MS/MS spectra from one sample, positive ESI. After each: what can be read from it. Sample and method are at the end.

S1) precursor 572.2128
285.0755 / 100 = C16H13O5+
572.2124 / 54 = C29H34NO11+ precursor
288.1439 / 12 = C13H22NO6+
84.0813 / 11 = C5H10N+
144.1019 / 5 = C7H14NO2+
270.1334 / 2
What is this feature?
Composition C29H34NO11+; not identified further. Eluted at 4.4 min.

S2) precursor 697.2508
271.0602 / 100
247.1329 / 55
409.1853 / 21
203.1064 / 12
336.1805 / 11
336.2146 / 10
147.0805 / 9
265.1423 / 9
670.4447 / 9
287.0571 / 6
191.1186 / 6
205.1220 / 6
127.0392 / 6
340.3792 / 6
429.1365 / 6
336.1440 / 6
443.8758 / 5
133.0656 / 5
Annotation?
Unknown. Eluted at 5.7 min.

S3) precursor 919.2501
163.0389 / 100 = C9H7O3+
457.1132 / 15 = C23H21O10+
637.1544 / 10 = C32H29O14+
433.1130 / 7 = C21H21O10+
337.0703 / 6 = C19H13O6+
499.1033 / 6 = C28H19O9+
619.1439 / 6 = C32H27O13+
517.1140 / 6 = C28H21O10+
313.0706 / 5 = C17H13O6+
601.1302 / 4
355.0786 / 4
421.0934 / 4
799.2048 / 4
271.0602 / 3
415.1028 / 3
439.1014 / 3
481.1032 / 3
379.0829 / 3
Which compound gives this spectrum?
Composition C42H47O23+; not identified further. Eluted at 4.1 min.

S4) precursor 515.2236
317.1497 / 100 = C17H21N2O4+ loss of C6H14O7
191.1178 / 91 = C11H15N2O+
335.1601 / 78 = C17H23N2O5+ loss of C6H12O6
299.1389 / 76
353.1704 / 52 = C17H25N2O6+ loss of C6H10O5
479.2017 / 34 = C23H31N2O9+ loss of 2 H2O
497.2137 / 33 = C23H33N2O10+ loss of H2O
127.0393 / 13 = C6H7O3+
293.1493 / 10 = C15H21N2O4+
336.0994 / 10
336.0612 / 9
203.1172 / 8 = C12H15N2O+
515.2225 / 8 = C23H35N2O11+ precursor
461.1903 / 7
82.9214 / 7
191.1443 / 5
256.0960 / 4 = C15H14NO3+
Best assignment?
Likely formula C23H34N2O11 ([M+H]+, ion C23H35N2O11+). Eluted at 1.9 min.

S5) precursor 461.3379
443.3265 / 100 = C27H43N2O3+ loss of H2O
425.3157 / 45 = C27H41N2O2+ loss of 2 H2O
461.3369 / 43 = C27H45N2O4+ precursor
299.0553 / 3
What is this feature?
Likely formula C27H44N2O4 ([M+H]+, ion C27H45N2O4+). Eluted at 5.2 min.

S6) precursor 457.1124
457.1109 / 100 = C23H21O10+ precursor
337.0704 / 90 = C19H13O6+ loss of C4H8O4
379.0809 / 78 = C21H15O7+ loss of C2H6O3
325.0704 / 44 = C18H13O6+ loss of C5H8O4
439.1021 / 38 = C23H19O9+ loss of H2O
307.0600 / 33 = C18H11O5+ loss of C5H10O5
421.0916 / 32 = C23H17O8+ loss of 2 H2O
391.0808 / 20 = C22H15O7+ loss of CH6O3
189.1022 / 16
403.0811 / 13 = C23H15O7+ loss of 3 H2O
367.0809 / 10 = C20H15O7+ loss of C3H6O3
409.0913 / 8 = C22H17O8+ loss of CH4O2
351.0859 / 6 = C20H15O6+ loss of C3H6O4
269.0445 / 6 = C15H9O5+ loss of C8H12O5
295.0598 / 5 = C17H11O5+ loss of C6H10O5
375.0859 / 4 = C22H15O6+ loss of CH6O4
429.1455 / 4
349.0714 / 3
What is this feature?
Composition C23H21O10+; not identified further. Eluted at 4.6 min.

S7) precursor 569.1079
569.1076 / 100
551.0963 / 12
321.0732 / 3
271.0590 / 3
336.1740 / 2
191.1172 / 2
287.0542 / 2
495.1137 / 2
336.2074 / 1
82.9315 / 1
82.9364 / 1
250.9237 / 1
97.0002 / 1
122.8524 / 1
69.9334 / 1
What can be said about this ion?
No confident match or formula. Eluted at 5.6 min.

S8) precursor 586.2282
300.0946 / 100
299.0912 / 81 = C17H15O5+
288.1440 / 12 = C13H22NO6+
289.1476 / 10
84.0813 / 10 = C5H10N+
144.1020 / 4
270.1333 / 2
Identity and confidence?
Composition C30H36NO11+; not identified further. Eluted at 5.0 min.

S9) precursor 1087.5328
437.3413 / 100 = C30H45O2+
419.3304 / 71 = C30H43O+
407.3305 / 31 = C29H43O+
85.0289 / 19 = C4H5O2+
409.3464 / 16 = C29H45O+
189.1637 / 13 = C14H21+
455.3513 / 12 = C30H47O3+
231.1742 / 12 = C16H23O+
201.1637 / 11 = C15H21+
379.2982 / 11 = C27H39O+
391.3359 / 11 = C29H43+
141.0182 / 11 = C6H5O4+
203.1793 / 11 = C15H23+
129.0547 / 11 = C6H9O3+
173.1324 / 10 = C13H17+
205.1587 / 10 = C14H21O+
109.1015 / 10 = C8H13+
175.1479 / 9 = C13H19+
What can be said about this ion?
Composition C53H83O23+; not identified further. Eluted at 6.0 min.

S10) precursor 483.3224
465.3117 / 100 = C29H41N2O3+ loss of H2O
191.1178 / 82 = C11H15N2O+
447.3011 / 20 = C29H39N2O2+ loss of 2 H2O
385.2490 / 18 = C23H33N2O3+ loss of C6H10O
215.1076 / 14 = C14H15O2+
355.2374 / 9 = C22H31N2O2+ loss of C7H12O2
425.2809 / 9 = C26H37N2O3+ loss of C3H6O
395.2696 / 8 = C25H35N2O2+ loss of C4H8O2
336.1674 / 6
343.2015 / 6 = C20H27N2O3+ loss of C9H16O
336.2027 / 5
148.0759 / 5 = C9H10NO+
375.2260 / 5
281.1956 / 4
171.1126 / 4
315.2050 / 4
409.2879 / 3
345.2171 / 3
Annotation?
Composition C29H43N2O4+; not identified further. Eluted at 5.8 min.

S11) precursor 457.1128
325.0703 / 100 = C18H13O6+ loss of C5H8O4
379.0810 / 91 = C21H15O7+ loss of C2H6O3
457.1126 / 66 = C23H21O10+ precursor
337.0705 / 45 = C19H13O6+ loss of C4H8O4
439.1023 / 35 = C23H19O9+ loss of H2O
421.0915 / 32 = C23H17O8+ loss of 2 H2O
403.0813 / 27 = C23H15O7+ loss of 3 H2O
409.0916 / 19 = C22H17O8+ loss of CH4O2
307.0600 / 16 = C18H11O5+ loss of C5H10O5
391.0806 / 15 = C22H15O7+ loss of CH6O3
365.1017 / 11 = C21H17O6+ loss of C2H4O4
351.0866 / 8 = C20H15O6+ loss of C3H6O4
295.0609 / 5 = C17H11O5+ loss of C6H10O5
375.0866 / 5 = C22H15O6+ loss of CH6O4
367.0809 / 4 = C20H15O7+ loss of C3H6O3
323.0550 / 3
317.0590 / 3
393.0944 / 3
What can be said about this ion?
Composition C23H21O10+; not identified further. Possibly formed in the source. Eluted at 3.8 min.

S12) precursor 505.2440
191.1177 / 100 = C11H15N2O+
297.1231 / 72 = C17H17N2O3+
505.2434 / 39 = C28H33N4O5+ precursor
315.1336 / 28 = C17H19N2O4+ loss of C11H14N2O
269.1282 / 13 = C16H17N2O2+
487.2340 / 11 = C28H31N4O4+ loss of H2O
177.0522 / 9
203.1176 / 5 = C12H15N2O+
455.1227 / 4
462.1174 / 3
487.1512 / 3
405.2281 / 3
94.0656 / 3
287.1384 / 3
271.0603 / 2
403.2125 / 2
Identity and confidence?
Likely formula C28H32N4O5 ([M+H]+, ion C28H33N4O5+). Eluted at 4.3 min.

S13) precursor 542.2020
269.0806 / 100 = C16H13O4+
542.2021 / 35 = C28H32NO10+ precursor
274.1284 / 11 = C12H20NO6+
70.0658 / 8 = C4H8N+
268.0805 / 5 = C12H14NO6+
256.1179 / 4
130.0862 / 3
128.0704 / 3
107.0496 / 2
Best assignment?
Composition C28H32NO10+; not identified further. Eluted at 4.9 min.

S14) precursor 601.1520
439.1000 / 100 = C21H20NaO9+ loss of C6H10O5
601.1528 / 91 = C27H30NaO14+ precursor
277.0472 / 12 = C15H10NaO4+
82.9227 / 5
197.8265 / 5
474.1260 / 5
140.0492 / 5
71.9666 / 4
What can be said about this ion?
Composition C27H30NaO14+; not identified further. Eluted at 3.4 min.

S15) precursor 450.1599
126.0550 / 100 = C6H8NO2+
85.0289 / 13 = C4H5O2+
450.1603 / 12 = C18H28NO12+ precursor
145.0495 / 10 = C6H9O4+
288.1074 / 10 = C12H18NO7+ loss of C6H10O5
108.0446 / 8 = C6H6NO+
127.0390 / 6 = C6H7O3+
97.0287 / 4
272.0648 / 3
Identity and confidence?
Composition C18H28NO12+; not identified further. Eluted at 1.8 min.

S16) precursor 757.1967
163.0388 / 100 = C9H7O3+
457.1126 / 56 = C23H21O10+
337.0704 / 29 = C19H13O6+
355.0811 / 23 = C19H15O7+
475.1232 / 21 = C23H23O11+
637.1553 / 17 = C32H29O14+ loss of C4H8O4
379.0807 / 15 = C21H15O7+
439.1023 / 14 = C23H19O9+
421.0910 / 14 = C23H17O8+
499.1033 / 13 = C28H19O9+
517.1129 / 13 = C28H21O10+
313.0705 / 11 = C17H13O6+
481.1041 / 9 = C14H25O18+
433.1128 / 9 = C21H21O10+
409.0919 / 9 = C22H17O8+
415.1024 / 8 = C21H19O9+
619.1443 / 8 = C32H27O13+ loss of C4H10O5
271.0596 / 8 = C15H11O5+
Best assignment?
Likely formula C36H36O18 ([M+H]+, ion C36H37O18+). Eluted at 4.5 min.

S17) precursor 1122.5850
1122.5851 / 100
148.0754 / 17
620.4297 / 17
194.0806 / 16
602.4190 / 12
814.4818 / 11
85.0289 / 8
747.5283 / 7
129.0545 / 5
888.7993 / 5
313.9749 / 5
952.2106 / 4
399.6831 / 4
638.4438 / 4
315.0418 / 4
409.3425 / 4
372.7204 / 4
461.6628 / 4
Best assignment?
Unassigned. Eluted at 5.2 min.

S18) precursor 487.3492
487.3489 / 100 = C24H47N4O6+ precursor
369.2493 / 15 = C18H33N4O4+ loss of C6H14O2
469.3391 / 15 = C24H45N4O5+ loss of H2O
191.1179 / 10 = C11H15N2O+
158.0925 / 9 = C6H12N3O2+
451.3278 / 6 = C24H43N4O4+ loss of 2 H2O
175.1195 / 5 = C6H15N4O2+
115.0869 / 3 = C5H11N2O+
352.2214 / 2
112.0872 / 2 = C5H10N3+
70.0658 / 2 = C4H8N+
434.3015 / 2 = C24H40N3O4+ loss of 2 H2O + NH3
116.0709 / 2 = C5H10NO2+
433.3168 / 2 = C24H41N4O3+ loss of 3 H2O
334.2125 / 1
310.2010 / 1 = C17H28NO4+ loss of C7H19N3O2
297.0383 / 1
163.0387 / 1 = C9H7O3+
Annotation?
Likely formula C24H46N4O6 ([M+H]+, ion C24H47N4O6+). Likely class: Carboxylic acids and derivatives. Eluted at 4.9 min.

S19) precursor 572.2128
285.0754 / 100 = C16H13O5+
572.2121 / 30 = C29H34NO11+ precursor
288.1439 / 26 = C13H22NO6+
84.0813 / 10 = C5H10N+
144.1018 / 5 = C7H14NO2+
299.0910 / 4 = C17H15O5+
270.1334 / 3
Which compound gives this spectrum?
Composition C29H34NO11+; not identified further. Eluted at 4.8 min.

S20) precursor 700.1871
421.0915 / 100 = C23H17O8+
271.0599 / 86 = C15H11O5+
379.0807 / 66 = C21H15O7+
403.0812 / 52 = C23H15O7+
562.1343 / 50 = C29H24NO11+ loss of C4H10O5
337.0707 / 35 = C19H13O6+
355.0807 / 34 = C19H15O7+
544.1230 / 30 = C26H24O13+•
523.1237 / 28 = C27H23O11+ loss of C6H11NO5
124.0393 / 27 = C6H6NO2+
457.1128 / 27 = C23H21O10+
391.0807 / 27 = C22H15O7+
481.1130 / 23 = C25H21O10+
445.0914 / 21 = C25H17O8+
538.1361 / 20 = C27H24NO11+ loss of C6H10O5
106.0289 / 17 = C6H4NO+
505.1111 / 14 = C27H21O10+ loss of C6H13NO6
268.0815 / 14 = C12H14NO6+
Which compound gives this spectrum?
Likely formula C33H33NO16 ([M+H]+, ion C33H34NO16+). Eluted at 4.4 min.

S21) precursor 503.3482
503.3478 / 100 = C29H47N2O5+ precursor
485.3371 / 30 = C29H45N2O4+ loss of H2O
191.1178 / 15 = C11H15N2O+
371.2323 / 8 = C22H31N2O3+ loss of C7H16O2
299.2116 / 8 = C19H27N2O+
467.3274 / 7 = C29H43N2O3+ loss of 2 H2O
303.2064 / 6 = C18H27N2O2+
273.1956 / 3 = C17H25N2O+
345.2173 / 3 = C20H29N2O3+ loss of C9H18O2
189.1016 / 2 = C11H13N2O+
329.2216 / 2 = C20H29N2O2+ loss of C9H18O3
277.2158 / 2 = C18H29O2+
401.2438 / 1
357.2189 / 1
295.2265 / 1
359.2319 / 1
415.2558 / 1
156.1378 / 1
Best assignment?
Composition C29H47N2O5+; not identified further. Eluted at 5.2 min.

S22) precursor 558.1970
271.0599 / 100 = C15H11O5+
558.1968 / 71 = C28H32NO11+ precursor
288.1440 / 15 = C13H22NO6+
84.0813 / 15 = C5H10N+
144.1020 / 6 = C7H14NO2+
270.1326 / 3
Identity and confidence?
Composition C28H32NO11+; not identified further. Eluted at 3.9 min.

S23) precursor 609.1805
285.0755 / 100 = C16H13O5+
191.1178 / 37
447.1274 / 10 = C22H23O10+ loss of C6H10O5
257.0446 / 3
Annotation?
Composition C28H33O15+; not identified further. Eluted at 4.6 min.
Ranked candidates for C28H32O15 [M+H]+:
COc1ccc(-c2cc(=O)c3c(O)cc(OC4OC(CO)C(O)C(O)C4OC4OC(CO)C(O)C(O)C4O)cc3o2)cc1 (in silico) (0.05)
COc1ccc(-c2cc(=O)c3c(O)cc(OC4(C5OC(CO)C(O)C(O)C5O)OC(CO)C(O)C(O)C4O)cc3o2)cc1 (0.05)
something else (0.90)

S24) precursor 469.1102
307.0575 / 100 = C16H12NaO5+ loss of C6H10O5
469.1100 / 18 = C22H22NaO10+ precursor
Annotation?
Composition C22H22NaO10+; not identified further. Eluted at 5.1 min.

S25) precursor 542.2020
255.0649 / 100 = C15H11O4+
542.2018 / 66 = C28H32NO10+ precursor
84.0813 / 16 = C5H10N+
288.1439 / 14 = C13H22NO6+
339.0174 / 11
357.0279 / 6
144.1018 / 5 = C7H14NO2+
270.1334 / 3
Best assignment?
Likely formula C28H31NO10 ([M+H]+, ion C28H32NO10+). Likely class: Isoflavonoids. Eluted at 4.2 min.

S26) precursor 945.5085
407.3307 / 100 = C29H43O+
425.3417 / 85 = C29H45O2+
389.3206 / 33 = C29H41+
85.0289 / 30 = C4H5O2+
141.0187 / 21 = C6H5O4+
171.1173 / 19 = C13H15+
205.1584 / 15 = C14H21O+
129.0547 / 15 = C6H9O3+
205.1949 / 13 = C15H25+
187.1482 / 13 = C14H19+
583.3647 / 12 = C35H51O7+
71.0498 / 12 = C4H7O+
147.0649 / 11 = C6H11O4+
149.1327 / 10 = C11H17+
177.1630 / 10 = C13H21+
367.2966 / 10
163.0606 / 10 = C6H11O5+
349.2890 / 10 = C26H37+
Identity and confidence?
Likely formula C47H76O19 ([M+H]+, ion C47H77O19+). Eluted at 6.0 min.

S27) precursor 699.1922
421.0915 / 100 = C23H17O8+
561.1390 / 69 = C30H25O11+ loss of C4H10O5
523.1234 / 60 = C27H23O11+ loss of C7H12O5
379.0809 / 42 = C21H15O7+
403.0806 / 32 = C23H15O7+
355.0806 / 26 = C19H15O7+
457.1129 / 24 = C23H21O10+
481.1124 / 22 = C25H21O10+
543.1283 / 22
337.0701 / 21 = C19H13O6+
645.1601 / 20 = C34H29O13+ loss of 3 H2O
391.0800 / 19 = C22H15O7+
105.0338 / 19 = C7H5O+
475.1230 / 18 = C23H23O11+
663.1696 / 16 = C34H31O14+ loss of 2 H2O
505.1127 / 16 = C27H21O10+ loss of C7H14O6
499.1241 / 14 = C25H23O11+
445.0916 / 13 = C25H17O8+
Which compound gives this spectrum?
Likely formula C34H34O16 ([M+H]+, ion C34H35O16+). Eluted at 5.2 min.

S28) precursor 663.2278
445.1127 / 100 = C22H21O10+
501.1754 / 40 = C26H29O10+ loss of C6H10O5
283.0599 / 20 = C16H11O5+
339.1230 / 4 = C20H19O5+
Identity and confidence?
Likely formula C32H38O15 ([M+H]+, ion C32H39O15+). Eluted at 5.0 min.

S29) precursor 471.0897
309.0367 / 100 = C15H10NaO6+ loss of C6H10O5
471.0891 / 40 = C21H20NaO11+ precursor
147.0441 / 14 = C9H7O2+
191.1178 / 10
345.0320 / 7
417.1897 / 7
394.3387 / 6
294.7548 / 6
237.1711 / 6
302.8322 / 6
86.0966 / 6
134.8943 / 5
70.0757 / 5
Annotation?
Composition C21H20NaO11+; not identified further. Eluted at 3.8 min.

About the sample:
Species: Thermopsis montana
MS platform: Orbitrap Fusion
Run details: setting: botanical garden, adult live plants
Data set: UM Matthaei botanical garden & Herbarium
